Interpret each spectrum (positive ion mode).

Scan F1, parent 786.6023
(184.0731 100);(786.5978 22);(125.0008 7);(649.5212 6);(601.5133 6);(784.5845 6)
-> Fragments are those of a phosphatidylcholine. Mass fits PC 36:2, C44H84NO8P, as [M+H]+. RT = 8.8 min.
Fragment ions: 125.0008: C2H6O4P+ | 184.0731: C5H15NO4P+ | 649.5212: C43H69O4+ | 786.5978: C44H85NO8P+ precursor

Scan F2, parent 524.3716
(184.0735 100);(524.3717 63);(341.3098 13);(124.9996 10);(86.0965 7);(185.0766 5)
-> The ion is C26H55NO7P+. Likely class: Glycerophospholipids. Confidence 1.00. RT = 9.2 min.
Fragment ions: 86.0965: C5H12N+ | 124.9996: C2H6O4P+ | 184.0735: C5H15NO4P+ | 341.3098: C24H39N+• | 524.3717: C26H55NO7P+ precursor

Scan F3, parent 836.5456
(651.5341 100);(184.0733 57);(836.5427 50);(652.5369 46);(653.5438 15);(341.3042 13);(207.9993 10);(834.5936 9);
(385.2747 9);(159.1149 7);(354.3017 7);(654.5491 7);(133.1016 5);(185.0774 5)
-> phosphatidylserine; PS 40:6; C46H78NO10P; [M+H]+. RT = 8.3 min.
Fragment ions: 133.1016: C10H13+ | 354.3017: C21H40NO3+ | 385.2747: C25H37O3+ | 836.5427: C46H79NO10P+ precursor

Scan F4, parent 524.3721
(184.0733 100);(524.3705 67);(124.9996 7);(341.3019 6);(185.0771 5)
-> The ion is C26H55NO7P+. Likely class: Glycerophospholipids. Confidence 1.00. RT = 9.1 min.
Fragment ions: 124.9996: C2H6O4P+ | 184.0733: C5H15NO4P+ | 524.3705: C26H55NO7P+ precursor

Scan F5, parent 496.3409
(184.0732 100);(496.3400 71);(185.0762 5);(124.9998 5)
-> The ion is C24H51NO7P+. Likely class: Glycerophospholipids. Confidence 0.99. RT = 8.3 min.
Fragment ions: 124.9998: C2H6O4P+ | 184.0732: C5H15NO4P+ | 496.3400: C24H51NO7P+ precursor

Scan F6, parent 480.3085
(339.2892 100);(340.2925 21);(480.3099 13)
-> [M+H]+ of LPE 18:1, C23H46NO7P (rule-based lipid annotation). RT = 8.5 min

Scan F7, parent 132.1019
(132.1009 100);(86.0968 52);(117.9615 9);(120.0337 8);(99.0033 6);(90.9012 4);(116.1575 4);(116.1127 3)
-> Ion C6H14NO2+, likely [M+H]+ of C6H13NO2; structure open. Likely class: Carboxylic acids and derivatives. Confidence 0.99. RT = 7.4 min.
Fragment ions: 86.0968: C5H12N+ (loss of CH2O2) | 132.1009: C6H14NO2+ precursor
Ranked candidates for C6H13NO2 [M+H]+: 18% Isoleucine, CCC(C)C(N)C(=O)O | 6% Leucine, CC(C)CC(N)C(=O)O | 76% not listed

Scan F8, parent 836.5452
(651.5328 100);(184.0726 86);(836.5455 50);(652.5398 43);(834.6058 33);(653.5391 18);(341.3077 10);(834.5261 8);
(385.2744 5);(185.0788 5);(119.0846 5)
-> Fragments are those of a phosphatidylserine. Mass fits PS 40:6, C46H78NO10P, as [M+H]+. RT = 8.8 min.
Fragment ions: 385.2744: C25H37O3+ | 836.5455: C46H79NO10P+ precursor

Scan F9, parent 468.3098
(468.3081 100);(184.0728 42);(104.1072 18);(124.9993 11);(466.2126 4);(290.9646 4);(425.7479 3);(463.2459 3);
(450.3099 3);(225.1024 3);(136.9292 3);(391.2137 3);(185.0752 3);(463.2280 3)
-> Lipid: LPC 14:0 (C22H46NO7P, [M+H]+). Branching and the place of the chain on the backbone are not determined. RT = 7.7 min.
Fragment ions: 104.1072: C5H14NO+ | 124.9993: C2H6O4P+ | 184.0728: C9H12O4+• | 468.3081: C22H47NO7P+ precursor

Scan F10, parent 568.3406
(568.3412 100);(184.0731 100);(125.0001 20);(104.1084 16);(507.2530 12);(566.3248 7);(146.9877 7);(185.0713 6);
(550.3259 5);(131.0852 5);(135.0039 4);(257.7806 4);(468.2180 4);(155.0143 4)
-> LPC 22:6, C30H50NO7P, [M+H]+; lysophosphatidylcholine by its class-specific fragments. RT = 8.3 min.
Fragment ions: 125.0001: C2H6O4P+ | 131.0852: C10H11+ | 184.0731: C5H15NO4P+ | 568.3412: C30H51NO7P+ precursor

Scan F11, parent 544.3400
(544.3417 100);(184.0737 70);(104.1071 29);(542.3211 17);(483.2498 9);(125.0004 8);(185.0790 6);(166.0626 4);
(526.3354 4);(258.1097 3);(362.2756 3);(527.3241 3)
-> Lipid: LPC 20:4 (C28H50NO7P, [M+H]+). RT = 8.2 min.
Fragment ions: 104.1071: C5H14NO+ | 125.0004: C2H6O4P+ | 166.0626: C5H13NO3P+ | 184.0737: C5H15NO4P+ | 544.3417: C28H51NO7P+ precursor

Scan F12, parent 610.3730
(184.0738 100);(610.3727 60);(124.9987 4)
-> The ion is C29H57NO10P+. Likely class: Glycerophospholipids. Confidence 0.99. RT = 8.7 min.
Fragment ions: 184.0738: C5H15NO4P+ | 610.3727: C29H57NO10P+ precursor

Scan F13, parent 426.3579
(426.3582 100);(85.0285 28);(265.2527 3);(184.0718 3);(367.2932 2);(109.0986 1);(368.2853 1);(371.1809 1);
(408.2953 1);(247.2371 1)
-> The ion is C25H48NO4+. Likely class: Fatty Acyls. Confidence 1.00. RT = 9.1 min.
Fragment ions: 85.0285: C4H5O2+ | 265.2527: C18H33O+ | 426.3582: C25H48NO4+ precursor

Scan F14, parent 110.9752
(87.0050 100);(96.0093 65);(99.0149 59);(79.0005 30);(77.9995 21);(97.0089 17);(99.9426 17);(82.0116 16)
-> No confident match or formula. RT = 5.1 min

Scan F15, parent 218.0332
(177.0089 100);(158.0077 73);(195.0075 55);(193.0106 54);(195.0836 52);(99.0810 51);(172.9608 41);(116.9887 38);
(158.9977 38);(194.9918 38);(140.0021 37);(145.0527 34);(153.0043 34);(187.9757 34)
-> Unknown. RT = 4.2 min

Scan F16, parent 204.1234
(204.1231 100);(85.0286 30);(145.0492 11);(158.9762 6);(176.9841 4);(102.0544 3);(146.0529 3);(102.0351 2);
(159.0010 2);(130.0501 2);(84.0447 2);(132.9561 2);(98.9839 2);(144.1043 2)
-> The ion is C9H18NO4+. Confidence 1.00. RT = 0.3 min.
Fragment ions: 84.0447: C4H6NO+ | 85.0286: C4H5O2+ | 102.0351: C7H4N+ | 102.0544: C4H8NO2+ | 130.0501: C5H8NO3+ (loss of C4H10O) | 145.0492: C6H9O4+ (loss of C3H9N) | 204.1231: C9H18NO4+ precursor

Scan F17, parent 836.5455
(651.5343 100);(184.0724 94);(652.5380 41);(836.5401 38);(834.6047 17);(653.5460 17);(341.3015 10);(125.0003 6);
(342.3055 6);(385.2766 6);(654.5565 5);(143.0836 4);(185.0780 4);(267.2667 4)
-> [M+H]+ of PS 40:6, C46H78NO10P (rule-based lipid annotation). RT = 8.8 min

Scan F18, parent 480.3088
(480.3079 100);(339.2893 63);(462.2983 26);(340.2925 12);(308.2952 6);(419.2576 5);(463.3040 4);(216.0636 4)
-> Fragments are those of a lysophosphatidylethanolamine. Mass fits LPE 18:1, C23H46NO7P, as [M+H]+. RT = 8.6 min.
Fragment ions: 216.0636: C5H15NO6P+ | 308.2952: C20H38NO+ | 339.2893: C21H39O3+ | 419.2576: C21H40O6P+ (loss of C2H7NO) | 462.2983: C23H45NO6P+ (loss of H2O) | 480.3079: C23H47NO7P+ precursor

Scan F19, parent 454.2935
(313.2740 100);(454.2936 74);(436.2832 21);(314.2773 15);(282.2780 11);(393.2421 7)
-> [M+H]+ of LPE 16:0, C21H44NO7P (rule-based lipid annotation). RT = 8.5 min.
Fragment ions: 313.2740: C19H37O3+ | 393.2421: C19H38O6P+ (loss of C2H7NO) | 436.2832: C21H43NO6P+ (loss of H2O) | 454.2936: C21H45NO7P+ precursor

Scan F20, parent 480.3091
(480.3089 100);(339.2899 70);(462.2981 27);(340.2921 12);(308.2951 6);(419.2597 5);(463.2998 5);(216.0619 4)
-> Fragments are those of a lysophosphatidylethanolamine. Mass fits LPE 18:1, C23H46NO7P, as [M+H]+. RT = 8.6 min.
Fragment ions: 308.2951: C20H38NO+ | 339.2899: C21H39O3+ | 462.2981: C23H45NO6P+ (loss of H2O) | 480.3089: C23H47NO7P+ precursor

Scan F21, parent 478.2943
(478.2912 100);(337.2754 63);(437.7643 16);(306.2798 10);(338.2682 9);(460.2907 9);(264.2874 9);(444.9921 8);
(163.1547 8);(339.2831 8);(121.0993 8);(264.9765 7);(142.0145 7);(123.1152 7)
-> Level 4: C23H45NO7P+. RT = 8.2 min.
Fragment ions: 142.0145: C5H4NO4+ | 306.2798: C20H36NO+ | 337.2754: C21H37O3+ | 478.2912: C23H45NO7P+ precursor

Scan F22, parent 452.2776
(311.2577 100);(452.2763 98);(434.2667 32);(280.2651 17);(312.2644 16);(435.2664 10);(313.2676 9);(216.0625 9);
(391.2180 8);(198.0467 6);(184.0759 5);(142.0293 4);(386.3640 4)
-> LPE 16:1, C21H42NO7P, [M+H]+; lysophosphatidylethanolamine by its class-specific fragments. RT = 7.9 min.
Fragment ions: 280.2651: C18H34NO+ | 434.2667: C21H41NO6P+ (loss of H2O) | 452.2763: C21H43NO7P+ precursor

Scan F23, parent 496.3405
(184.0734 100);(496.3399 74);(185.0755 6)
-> The ion is C24H51NO7P+. Likely class: Glycerophospholipids. Confidence 1.00. RT = 8.4 min.
Fragment ions: 184.0734: C5H15NO4P+ | 496.3399: C24H51NO7P+ precursor

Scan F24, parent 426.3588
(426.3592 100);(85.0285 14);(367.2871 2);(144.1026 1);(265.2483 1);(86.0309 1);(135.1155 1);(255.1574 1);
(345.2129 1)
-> The ion is C25H48NO4+. Likely class: Fatty Acyls. Confidence 1.00. RT = 9.1 min.
Fragment ions: 85.0285: C4H5O2+ | 144.1026: C7H14NO2+ | 426.3592: C25H48NO4+ precursor

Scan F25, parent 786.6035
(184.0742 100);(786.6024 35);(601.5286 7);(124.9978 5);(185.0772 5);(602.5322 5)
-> Fragments are those of a phosphatidylcholine. Mass fits PC 36:2, C44H84NO8P, as [M+H]+. RT = 8.7 min.
Fragment ions: 184.0742: C5H15NO4P+ | 602.5322: C42H68NO+ | 786.6024: C44H85NO8P+ precursor

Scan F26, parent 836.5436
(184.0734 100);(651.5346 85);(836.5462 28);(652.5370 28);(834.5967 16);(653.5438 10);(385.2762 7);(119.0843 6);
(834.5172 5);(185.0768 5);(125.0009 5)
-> Lipid: PS 40:6 (C46H78NO10P, [M+H]+). RT = 9.0 min

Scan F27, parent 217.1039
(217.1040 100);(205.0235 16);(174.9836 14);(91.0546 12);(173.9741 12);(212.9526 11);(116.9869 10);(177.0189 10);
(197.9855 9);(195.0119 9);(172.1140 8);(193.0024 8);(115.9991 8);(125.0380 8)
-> No confident match or formula. RT = 5.5 min

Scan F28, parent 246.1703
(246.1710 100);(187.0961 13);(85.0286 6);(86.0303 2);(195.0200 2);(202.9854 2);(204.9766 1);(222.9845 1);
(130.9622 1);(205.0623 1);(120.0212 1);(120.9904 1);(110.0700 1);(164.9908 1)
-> The ion is C12H24NO4+. Confidence 0.99. RT = 3.6 min.
Fragment ions: 85.0286: C4H5O2+ | 187.0961: C9H15O4+ (loss of C3H9N) | 246.1710: C12H24NO4+ precursor

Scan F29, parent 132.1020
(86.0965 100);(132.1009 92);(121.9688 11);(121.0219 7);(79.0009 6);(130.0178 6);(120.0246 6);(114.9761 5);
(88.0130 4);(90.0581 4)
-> Ion C6H14NO2+, likely [M+H]+ of C6H13NO2; structure open. Likely class: Carboxylic acids and derivatives. Confidence 0.92. RT = 7.4 min.
Fragment ions: 86.0965: C5H12N+ (loss of CH2O2) | 132.1009: C6H14NO2+ precursor
Ranked candidates for C6H13NO2 [M+H]+: 24% Leucine, CC(C)CC(N)C(=O)O | 7% Isoleucine, CCC(C)C(N)C(=O)O | 69% not listed

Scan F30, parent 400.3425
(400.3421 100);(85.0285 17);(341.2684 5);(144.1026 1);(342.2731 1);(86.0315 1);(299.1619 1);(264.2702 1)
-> acylcarnitine; CAR 16:0; C23H45NO4; [M+H]+. RT = 8.9 min.
Fragment ions: 85.0285: C4H5O2+ | 144.1026: C7H14NO2+ | 264.2702: C18H34N+ | 400.3421: C23H46NO4+ precursor

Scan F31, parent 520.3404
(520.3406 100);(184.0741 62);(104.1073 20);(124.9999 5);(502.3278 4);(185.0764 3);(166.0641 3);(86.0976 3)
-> Fragments are those of a lysophosphatidylcholine. Mass fits LPC 18:2, C26H50NO7P, as [M+H]+. RT = 8.2 min.
Fragment ions: 86.0976: C5H12N+ | 104.1073: C5H14NO+ | 124.9999: C2H6O4P+ | 166.0641: C5H13NO3P+ | 184.0741: C5H15NO4P+ | 520.3406: C26H51NO7P+ precursor

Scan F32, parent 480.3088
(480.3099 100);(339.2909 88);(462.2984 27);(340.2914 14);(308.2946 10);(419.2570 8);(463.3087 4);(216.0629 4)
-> lysophosphatidylethanolamine; LPE 18:1; C23H46NO7P; [M+H]+. RT = 8.6 min.
Fragment ions: 216.0629: C5H15NO6P+ | 339.2909: C21H39O3+ | 419.2570: C21H40O6P+ (loss of C2H7NO) | 462.2984: C23H45NO6P+ (loss of H2O) | 480.3099: C23H47NO7P+ precursor

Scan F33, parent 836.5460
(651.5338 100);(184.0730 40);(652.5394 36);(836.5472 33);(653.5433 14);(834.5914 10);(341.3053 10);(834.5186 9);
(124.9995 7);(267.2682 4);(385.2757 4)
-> Lipid: PS 40:6 (C46H78NO10P, [M+H]+). RT = 8.3 min.
Fragment ions: 267.2682: C18H35O+ | 341.3053: C21H41O3+ | 385.2757: C25H37O3+ | 836.5472: C46H79NO10P+ precursor

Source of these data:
Organism: Mus musculus
MS platform: Bruker impact HD (Q-TOF)
Study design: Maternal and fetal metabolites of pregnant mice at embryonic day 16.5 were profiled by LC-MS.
Run details: time: embryonic day 16.5
Data set: Maternal and fetal metabolites GF/SPF E16.5 (mouse)
